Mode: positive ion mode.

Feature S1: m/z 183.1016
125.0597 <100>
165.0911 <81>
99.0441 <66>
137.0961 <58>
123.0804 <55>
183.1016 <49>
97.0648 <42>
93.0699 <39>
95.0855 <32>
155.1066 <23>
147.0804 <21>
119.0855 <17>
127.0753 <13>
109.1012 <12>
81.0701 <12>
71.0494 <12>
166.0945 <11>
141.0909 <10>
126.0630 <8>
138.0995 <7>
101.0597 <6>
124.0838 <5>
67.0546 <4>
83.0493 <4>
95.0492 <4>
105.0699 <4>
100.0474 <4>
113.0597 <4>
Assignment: Ion formula C10H15O3+; adduct and structure open. Estimated probability 1.00. Retention 93 s.
Annotated peaks: 183.1016 precursor | 165.0911 C10H13O2+ (loss of H2O) | 155.1066 C9H15O2+ (loss of CO) | 147.0804 C10H11O+ (loss of 2 H2O) | 141.0909 C8H13O2+ (loss of C2H2O) | 137.0961 C9H13O+ (loss of CH2O2) | 127.0753 C7H11O2+ (loss of C3H4O) | 125.0597 C7H9O2+ (loss of C3H6O) | 123.0804 C8H11O+ (loss of C2H4O2) | 119.0855 C9H11+ (loss of CH2O2 + H2O) | 109.1012 C8H13+ (loss of C2H2O3) | 101.0597 C5H9O2+ (loss of C5H6O) | 99.0441 C5H7O2+ (loss of C5H8O) | 97.0648 C6H9O+ (loss of C4H6O2) | 95.0855 C7H11+ (loss of C3H4O3) | 93.0699 C7H9+ (loss of C3H6O3) | 83.0493 C5H7O+ (loss of C5H8O2) | 81.0701 C6H9+ (loss of C4H6O3) | 71.0494 C4H7O+ (loss of C6H8O2) | 67.0546 C5H7+ (loss of C5H8O3)

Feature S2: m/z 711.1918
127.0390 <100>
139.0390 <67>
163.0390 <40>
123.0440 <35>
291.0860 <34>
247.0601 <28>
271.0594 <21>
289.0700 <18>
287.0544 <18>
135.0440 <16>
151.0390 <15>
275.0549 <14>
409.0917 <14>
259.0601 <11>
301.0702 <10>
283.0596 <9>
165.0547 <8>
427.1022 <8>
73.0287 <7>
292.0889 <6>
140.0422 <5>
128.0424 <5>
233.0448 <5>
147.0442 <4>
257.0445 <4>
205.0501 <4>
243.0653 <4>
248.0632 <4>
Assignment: Ion C35H35O16+, likely [M+H]+ of C35H34O16; structure open. Likely class: Flavonoids. Estimated probability 0.98. Retention 93 s.
Possible structures for C35H34O16 [M+H]+ (probability): 0.16 Oc1cc(O)c2c(c1)OC(c1ccc(O)c(O)c1)C(OC1OCC(O)C(O)C1O)C2c1c(O)cc(O)c2c1OC(c1ccc(O)c(O)c1)C(O)C2 (in silico) | 0.06 Oc1cc(O)c2c(c1)OC(c1ccc(O)c(O)c1)C(O)C2c1c(OC2OCC(O)C(O)C2O)cc(O)c2c1OC(c1ccc(O)c(O)c1)C(O)C2 | 0.78 other
Annotated peaks: 427.1022 C22H19O9+ | 409.0917 C22H17O8+ | 301.0702 C16H13O6+ | 291.0860 C15H15O6+ | 289.0700 C15H13O6+ | 287.0544 C15H11O6+ | 283.0596 C16H11O5+ | 275.0549 C14H11O6+ | 271.0594 C15H11O5+ | 259.0601 C14H11O5+ | 257.0445 C14H9O5+ | 247.0601 C13H11O5+ | 233.0448 C12H9O5+ | 165.0547 C9H9O3+ | 163.0390 C9H7O3+ | 151.0390 C8H7O3+ | 147.0442 C9H7O2+ | 139.0390 C7H7O3+ | 135.0440 C8H7O2+ | 127.0390 C6H7O3+ | 123.0440 C7H7O2+ | 73.0287 C3H5O2+

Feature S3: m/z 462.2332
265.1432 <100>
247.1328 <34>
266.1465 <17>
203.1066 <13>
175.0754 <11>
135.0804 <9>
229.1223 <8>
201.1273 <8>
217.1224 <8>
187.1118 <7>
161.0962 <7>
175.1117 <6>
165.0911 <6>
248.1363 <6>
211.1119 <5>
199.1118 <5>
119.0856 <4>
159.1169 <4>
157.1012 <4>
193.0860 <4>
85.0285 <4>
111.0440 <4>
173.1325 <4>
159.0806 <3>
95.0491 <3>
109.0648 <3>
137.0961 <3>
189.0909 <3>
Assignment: Ion C21H36NO10+, likely [M+NH4]+ of C21H32O10; structure open. Estimated probability 0.99. Retention 93 s.
Possible structures for C21H32O10 [M+NH4]+ (probability): 0.28 dihydrophaseic acid 4-O-glucoside, CC(C=CC1(O)C2(C)COC1(C)CC(OC1OC(CO)C(O)C(O)C1O)C2)=CC(=O)O | 0.05 CC1C2(OC3OC(CO)C(O)C(O)C3O)CC34CC(=O)OC3(CC(O)C4C)C1(C)CO2 | 0.67 other
Annotated peaks: 265.1432 C15H21O4+ (loss of C6H15NO6) | 247.1328 C15H19O3+ | 229.1223 C15H17O2+ | 217.1224 C14H17O2+ | 211.1119 C15H15O+ | 203.1066 C13H15O2+ | 201.1273 C14H17O+ | 199.1118 C14H15O+ | 187.1118 C13H15O+ | 175.1117 C12H15O+ | 175.0754 C11H11O2+ | 165.0911 C10H13O2+ | 161.0962 C11H13O+ | 159.1169 C12H15+ | 135.0804 C9H11O+ | 119.0856 C9H11+

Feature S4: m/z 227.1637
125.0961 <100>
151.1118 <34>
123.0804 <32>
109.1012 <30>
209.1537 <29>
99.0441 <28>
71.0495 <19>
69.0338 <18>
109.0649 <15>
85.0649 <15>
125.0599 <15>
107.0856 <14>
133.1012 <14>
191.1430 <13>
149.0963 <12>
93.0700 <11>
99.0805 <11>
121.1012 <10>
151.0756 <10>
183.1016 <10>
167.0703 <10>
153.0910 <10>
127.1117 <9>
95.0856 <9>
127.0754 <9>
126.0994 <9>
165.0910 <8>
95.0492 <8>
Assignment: Ion formula C13H23O3+; adduct and structure open. Estimated probability 1.00. Retention 94 s.
Annotated peaks: 209.1537 C13H21O2+ (loss of H2O) | 191.1430 C13H19O+ (loss of 2 H2O) | 183.1016 C10H15O3+ (loss of C3H8) | 165.0910 C10H13O2+ (loss of C3H10O) | 153.0910 C9H13O2+ (loss of C4H10O) | 151.1118 C10H15O+ (loss of C3H8O2) | 149.0963 C10H13O+ (loss of C3H10O2) | 133.1012 C10H13+ (loss of C3H10O3) | 127.1117 C8H15O+ (loss of C5H8O2) | 127.0754 C7H11O2+ (loss of C6H12O) | 125.0961 C8H13O+ (loss of C5H10O2) | 125.0599 C7H9O2+ (loss of C6H14O) | 123.0804 C8H11O+ (loss of C5H12O2) | 109.1012 C8H13+ (loss of C5H10O3) | 109.0649 C7H9O+ (loss of C6H14O2) | 107.0856 C8H11+ (loss of C5H12O3) | 99.0805 C6H11O+ (loss of C7H12O2) | 99.0441 C5H7O2+ (loss of C8H16O) | 95.0856 C7H11+ (loss of C6H12O3) | 95.0492 C6H7O+ (loss of C7H16O2) | 93.0700 C7H9+ (loss of C6H14O3) | 85.0649 C5H9O+ (loss of C8H14O2) | 71.0495 C4H7O+ (loss of C9H16O2) | 69.0338 C4H5O+ (loss of C9H18O2)

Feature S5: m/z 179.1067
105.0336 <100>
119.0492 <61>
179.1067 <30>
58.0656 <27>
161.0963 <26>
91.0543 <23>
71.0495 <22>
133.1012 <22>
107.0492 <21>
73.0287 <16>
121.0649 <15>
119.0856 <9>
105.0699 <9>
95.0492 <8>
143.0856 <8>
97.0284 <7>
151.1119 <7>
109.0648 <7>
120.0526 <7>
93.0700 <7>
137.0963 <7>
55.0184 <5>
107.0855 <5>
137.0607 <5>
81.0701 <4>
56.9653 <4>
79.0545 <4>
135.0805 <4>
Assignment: Ion formula C11H15O2+; adduct and structure open. Estimated probability 1.00. Retention 95 s.
Annotated peaks: 179.1067 precursor | 161.0963 C11H13O+ (loss of H2O) | 151.1119 C10H15O+ (loss of CO) | 143.0856 C11H11+ (loss of 2 H2O) | 137.0963 C9H13O+ (loss of C2H2O) | 137.0607 C8H9O2+ (loss of C3H6) | 133.1012 C10H13+ (loss of CH2O2) | 121.0649 C8H9O+ (loss of C3H6O) | 119.0856 C9H11+ (loss of C2H4O2) | 119.0492 C8H7O+ (loss of C3H8O) | 109.0648 C7H9O+ (loss of C4H6O) | 107.0855 C8H11+ (loss of C3H4O2) | 107.0492 C7H7O+ (loss of C4H8O) | 105.0699 C8H9+ (loss of C3H6O2) | 105.0336 C7H5O+ (loss of C4H10O) | 97.0284 C5H5O2+ (loss of C6H10) | 95.0492 C6H7O+ (loss of C5H8O) | 93.0700 C7H9+ (loss of C4H6O2) | 91.0543 C7H7+ (loss of C4H8O2) | 81.0701 C6H9+ (loss of C5H6O2) | 73.0287 C3H5O2+ (loss of C8H10) | 71.0495 C4H7O+ (loss of C7H8O) | 55.0184 C3H3O+ (loss of C8H12O)

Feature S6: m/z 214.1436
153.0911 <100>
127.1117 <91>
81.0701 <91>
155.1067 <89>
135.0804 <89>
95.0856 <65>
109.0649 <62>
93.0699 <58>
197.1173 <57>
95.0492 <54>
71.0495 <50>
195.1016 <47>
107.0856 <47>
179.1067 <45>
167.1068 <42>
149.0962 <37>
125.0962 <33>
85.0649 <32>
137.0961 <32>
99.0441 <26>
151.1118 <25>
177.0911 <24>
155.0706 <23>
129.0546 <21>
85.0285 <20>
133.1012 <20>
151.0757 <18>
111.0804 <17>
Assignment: Ion formula C11H20NO3+; adduct and structure open. Estimated probability 1.00. Retention 96 s.
Annotated peaks: 197.1173 C11H17O3+ (loss of NH3) | 179.1067 C11H15O2+ (loss of H2O + NH3) | 167.1068 C10H15O2+ (loss of CH5NO) | 155.1067 C9H15O2+ (loss of C2H5NO) | 155.0706 C8H11O3+ (loss of C3H9N) | 153.0911 C9H13O2+ (loss of C2H7NO) | 151.1118 C10H15O+ (loss of CH5NO2) | 151.0757 C9H11O2+ (loss of C2H9NO) | 149.0962 C10H13O+ (loss of CH7NO2) | 137.0961 C9H13O+ (loss of C2H7NO2) | 135.0804 C9H11O+ (loss of C2H9NO2) | 133.1012 C10H13+ (loss of CH7NO3) | 129.0546 C6H9O3+ (loss of C5H11N) | 127.1117 C8H15O+ (loss of C3H5NO2) | 125.0962 C8H13O+ (loss of C3H7NO2) | 111.0804 C7H11O+ (loss of C4H9NO2) | 109.0649 C7H9O+ (loss of C4H11NO2) | 107.0856 C8H11+ (loss of C3H9NO3) | 99.0441 C5H7O2+ (loss of C6H13NO) | 95.0856 C7H11+ (loss of C4H9NO3) | 95.0492 C6H7O+ (loss of C5H13NO2) | 93.0699 C7H9+ (loss of C4H11NO3) | 85.0649 C5H9O+ (loss of C6H11NO2) | 85.0285 C4H5O2+ (loss of C7H15NO) | 81.0701 C6H9+ (loss of C5H11NO3) | 71.0495 C4H7O+ (loss of C7H13NO2)

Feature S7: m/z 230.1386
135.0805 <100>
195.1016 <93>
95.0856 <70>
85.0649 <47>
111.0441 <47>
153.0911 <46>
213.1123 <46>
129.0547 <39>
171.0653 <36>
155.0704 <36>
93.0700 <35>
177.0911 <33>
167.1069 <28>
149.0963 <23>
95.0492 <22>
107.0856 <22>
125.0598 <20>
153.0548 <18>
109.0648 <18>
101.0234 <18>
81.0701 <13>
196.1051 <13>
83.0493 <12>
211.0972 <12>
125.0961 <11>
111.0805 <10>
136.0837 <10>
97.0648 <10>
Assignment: Ion formula C11H20NO4+; adduct and structure open. Estimated probability 1.00. Retention 98 s.
Annotated peaks: 213.1123 C11H17O4+ (loss of NH3) | 195.1016 C11H15O3+ (loss of H2O + NH3) | 177.0911 C11H13O2+ (loss of 2 H2O + NH3) | 171.0653 C8H11O4+ (loss of C3H9N) | 167.1069 C10H15O2+ (loss of CH5NO2) | 155.0704 C8H11O3+ (loss of C3H9NO) | 153.0911 C9H13O2+ (loss of C2H7NO2) | 153.0548 C8H9O3+ (loss of C3H11NO) | 149.0963 C10H13O+ (loss of CH7NO3) | 135.0805 C9H11O+ (loss of C2H9NO3) | 129.0547 C6H9O3+ (loss of C5H11NO) | 125.0961 C8H13O+ (loss of C3H7NO3) | 125.0598 C7H9O2+ (loss of C4H11NO2) | 111.0805 C7H11O+ (loss of C4H9NO3) | 111.0441 C6H7O2+ (loss of C5H13NO2) | 109.0648 C7H9O+ (loss of C4H11NO3) | 107.0856 C8H11+ (loss of C3H9NO4) | 101.0234 C4H5O3+ (loss of C7H15NO) | 97.0648 C6H9O+ (loss of C5H11NO3) | 95.0856 C7H11+ (loss of C4H9NO4) | 95.0492 C6H7O+ (loss of C5H13NO3) | 93.0700 C7H9+ (loss of C4H11NO4) | 85.0649 C5H9O+ (loss of C6H11NO3) | 83.0493 C5H7O+ (loss of C6H13NO3) | 81.0701 C6H9+ (loss of C5H11NO4)

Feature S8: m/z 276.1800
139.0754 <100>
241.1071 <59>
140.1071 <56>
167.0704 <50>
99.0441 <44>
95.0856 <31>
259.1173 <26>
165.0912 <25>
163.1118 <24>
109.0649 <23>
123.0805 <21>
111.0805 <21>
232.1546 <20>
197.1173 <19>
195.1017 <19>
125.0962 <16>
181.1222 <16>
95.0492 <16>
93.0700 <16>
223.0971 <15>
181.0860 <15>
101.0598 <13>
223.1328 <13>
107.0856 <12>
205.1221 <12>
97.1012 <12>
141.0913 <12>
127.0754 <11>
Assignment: Ion formula C13H26NO5+; adduct and structure open. This ion alone may not settle the call. Estimated probability 0.91. Retention 100 s.
Annotated peaks: 232.1546 C11H22NO4+ (loss of C2H4O) | 223.1328 C13H19O3+ (loss of 2 H2O + NH3) | 205.1221 C13H17O2+ (loss of H9NO3) | 197.1173 C11H17O3+ (loss of C2H9NO2) | 195.1017 C11H15O3+ (loss of C2H11NO2) | 181.1222 C11H17O2+ (loss of C2H9NO3) | 181.0860 C10H13O3+ (loss of C3H13NO2) | 165.0912 C10H13O2+ (loss of C3H13NO3) | 163.1118 C11H15O+ (loss of C2H11NO4) | 141.0913 C8H13O2+ (loss of C5H13NO3) | 140.1071 C8H14NO+ (loss of C5H12O4) | 139.0754 C8H11O2+ (loss of C5H15NO3) | 127.0754 C7H11O2+ (loss of C6H15NO3) | 125.0962 C8H13O+ (loss of C5H13NO4) | 123.0805 C8H11O+ (loss of C5H15NO4) | 111.0805 C7H11O+ (loss of C6H15NO4) | 109.0649 C7H9O+ (loss of C6H17NO4) | 107.0856 C8H11+ (loss of C5H15NO5) | 101.0598 C5H9O2+ (loss of C8H17NO3) | 99.0441 C5H7O2+ (loss of C8H19NO3) | 97.1012 C7H13+ (loss of C6H13NO5) | 95.0856 C7H11+ (loss of C6H15NO5) | 95.0492 C6H7O+ (loss of C7H19NO4) | 93.0700 C7H9+ (loss of C6H17NO5)

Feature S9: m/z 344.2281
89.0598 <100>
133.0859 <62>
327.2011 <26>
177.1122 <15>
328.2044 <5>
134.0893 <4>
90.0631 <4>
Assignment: [M+NH4]+ of C14H30O8: heptaethylene glycol, OCCOCCOCCOCCOCCOCCOCCO. Likely class: Organooxygen compounds. Estimated probability 0.96. Retention 102 s.
Possible structures for C14H30O8 [M+NH4]+ (probability): 0.96 heptaethylene glycol, OCCOCCOCCOCCOCCOCCOCCO | 0.04 other
Annotated peaks: 327.2011 C14H31O8+ (loss of NH3) | 177.1122 C8H17O4+ from *CCOCCOCCOCCO | 133.0859 C6H13O3+ from *CCOCCOCCO | 89.0598 C4H9O2+ from *CCOCCO

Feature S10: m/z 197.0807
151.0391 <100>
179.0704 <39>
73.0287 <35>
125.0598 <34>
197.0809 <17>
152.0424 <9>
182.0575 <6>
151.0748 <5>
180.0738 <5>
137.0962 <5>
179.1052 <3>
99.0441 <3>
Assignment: Ion formula C10H13O4+; adduct and structure open. Estimated probability 1.00. Retention 102 s.
Annotated peaks: 197.0809 precursor | 179.0704 C10H11O3+ (loss of H2O) | 151.0748 C9H11O2+ (loss of CH2O2) | 151.0391 C8H7O3+ (loss of C2H6O) | 125.0598 C7H9O2+ (loss of C3H4O2) | 73.0287 C3H5O2+ (loss of C7H8O2)

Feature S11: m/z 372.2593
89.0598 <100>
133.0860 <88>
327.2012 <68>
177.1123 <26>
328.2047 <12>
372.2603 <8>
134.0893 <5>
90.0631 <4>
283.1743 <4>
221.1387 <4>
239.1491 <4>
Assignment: Ion C16H38NO8+, likely [M+NH4]+ of C16H34O8; structure open. Estimated probability 0.95. Retention 103 s.
Possible structures for C16H34O8 [M+NH4]+ (probability): 0.20 CCOCCOCCOCCOCCOCCOCCOCCO | 0.80 other
Annotated peaks: 372.2603 precursor | 327.2012 C14H31O8+ (loss of C2H7N) | 177.1123 C8H17O4+ (loss of C8H21NO4) | 133.0860 C6H13O3+ | 89.0598 C4H9O2+

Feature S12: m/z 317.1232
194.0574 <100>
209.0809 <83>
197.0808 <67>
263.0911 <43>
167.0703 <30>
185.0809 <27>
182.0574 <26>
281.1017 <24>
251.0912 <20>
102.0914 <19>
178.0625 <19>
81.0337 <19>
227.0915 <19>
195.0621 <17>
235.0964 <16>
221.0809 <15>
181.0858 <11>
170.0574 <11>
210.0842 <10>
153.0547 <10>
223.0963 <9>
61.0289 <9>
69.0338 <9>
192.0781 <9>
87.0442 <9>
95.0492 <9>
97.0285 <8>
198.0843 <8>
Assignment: Ion C14H21O8+, likely [M+H]+ of C14H20O8; structure open. Estimated probability 0.96. Retention 103 s.
Annotated peaks: 281.1017 C14H17O6+ (loss of 2 H2O) | 263.0911 C14H15O5+ (loss of 3 H2O) | 251.0912 C13H15O5+ (loss of CH6O3) | 235.0964 C13H15O4+ (loss of CH6O4) | 227.0915 C11H15O5+ (loss of C3H6O3) | 223.0963 C12H15O4+ (loss of C2H6O4) | 221.0809 C12H13O4+ (loss of C2H8O4) | 209.0809 C11H13O4+ (loss of C3H8O4) | 197.0808 C10H13O4+ (loss of C4H8O4) | 194.0574 C10H10O4+• | 185.0809 C9H13O4+ (loss of C5H8O4) | 182.0574 C9H10O4+• | 181.0858 C10H13O3+ (loss of C4H8O5) | 178.0625 C10H10O3+• | 170.0574 C8H10O4+• | 167.0703 C9H11O3+ (loss of C5H10O5) | 153.0547 C8H9O3+ (loss of C6H12O5) | 97.0285 C5H5O2+ | 95.0492 C6H7O+ | 87.0442 C4H7O2+ | 81.0337 C5H5O+ | 69.0338 C4H5O+ | 61.0289 C2H5O2+

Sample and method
Species: Homo sapiens
Mass spectrometer: Q Exactive
This injection: extract: ethanol-water (9:1); time: day 1; method: C18 reverse phase, positive ESI, Q Exactive; material: feces
Tags: SEED, untargeted metabolomics, fecal
MassIVE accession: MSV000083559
